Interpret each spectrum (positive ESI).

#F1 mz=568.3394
86.097 14.4 C5H12N+
104.107 31.9 C5H14NO+
125.000 9.6 C2H6O4P+
184.074 100.0 C5H15NO4P+
566.322 2.9
568.340 32.9 C30H51NO7P+ (precursor)
lysophosphatidylcholine; LPC 22:6; C30H50NO7P; [M+H]+. It comes off at 696 s.

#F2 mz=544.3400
86.096 16.2 C5H12N+
104.107 36.8 C5H14NO+
125.000 12.7 C2H6O4P+
166.063 3.0
184.073 100.0 C5H15NO4P+
185.077 4.0
544.339 34.0 C28H51NO7P+ (precursor)
Lipid: LPC 20:4 (C28H50NO7P, [M+H]+). It comes off at 698 s.

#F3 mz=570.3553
86.097 13.2 C5H12N+
104.107 38.8 C5H14NO+
105.111 2.4
125.000 10.7 C2H6O4P+
166.063 2.6
184.073 100.0 C5H15NO4P+
185.076 5.8
568.339 8.1
570.355 48.1 C30H53NO7P+ (precursor)
Fragments are those of a lysophosphatidylcholine. Mass fits LPC 22:5, C30H52NO7P, as [M+H]+. The chain is known only by its carbons and double bonds. It comes off at 698 s.

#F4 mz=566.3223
86.097 18.1 C5H12N+
104.107 51.1 C5H14NO+
125.000 12.6
184.073 100.0
566.320 5.4 C28H50NNaO7P+ (precursor)
Composition C28H50NNaO7P+; not identified further. Another ion of the same compound would help confirm this. It comes off at 699 s.

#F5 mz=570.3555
86.097 20.2 C5H12N+
104.107 57.6 C5H14NO+
105.111 3.6
125.000 17.3 C2H6O4P+
166.063 5.8 C5H13NO3P+
184.073 100.0 C5H15NO4P+
185.077 7.5
552.345 2.2
570.355 88.4 C30H53NO7P+ (precursor)
Lipid: LPC 22:5 (C30H52NO7P, [M+H]+). It comes off at 701 s.

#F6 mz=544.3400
86.097 13.4 C5H12N+
104.107 33.4 C5H14NO+
125.000 11.8 C2H6O4P+
184.073 100.0 C5H15NO4P+
544.339 42.9 C28H51NO7P+ (precursor)
Level 3: LPC 20:4 | C28H50NO7P | [M+H]+. It comes off at 701 s.

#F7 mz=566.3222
86.097 17.0 C5H12N+
104.107 49.0 C5H14NO+
125.000 11.1
184.073 100.0
Composition C28H50NNaO7P+; not identified further. It comes off at 702 s.

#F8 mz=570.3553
86.096 17.3 C5H12N+
104.107 48.3 C5H14NO+
105.110 2.6
125.000 13.6 C2H6O4P+
166.062 4.2 C5H13NO3P+
184.073 100.0 C5H15NO4P+
185.076 6.3
570.354 59.8 C30H53NO7P+ (precursor)
Fragments are those of a lysophosphatidylcholine. Mass fits LPC 22:5, C30H52NO7P, as [M+H]+. It comes off at 702 s.

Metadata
Species: Mus musculus
Instrument: impact II
Preparation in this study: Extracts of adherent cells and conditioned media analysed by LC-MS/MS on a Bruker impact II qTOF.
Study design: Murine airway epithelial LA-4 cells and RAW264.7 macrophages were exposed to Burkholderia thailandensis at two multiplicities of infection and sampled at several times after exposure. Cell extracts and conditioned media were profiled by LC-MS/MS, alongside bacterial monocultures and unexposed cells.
Time: 0 h post exposure
Material: conditioned medium
Strain: LA-4
Study: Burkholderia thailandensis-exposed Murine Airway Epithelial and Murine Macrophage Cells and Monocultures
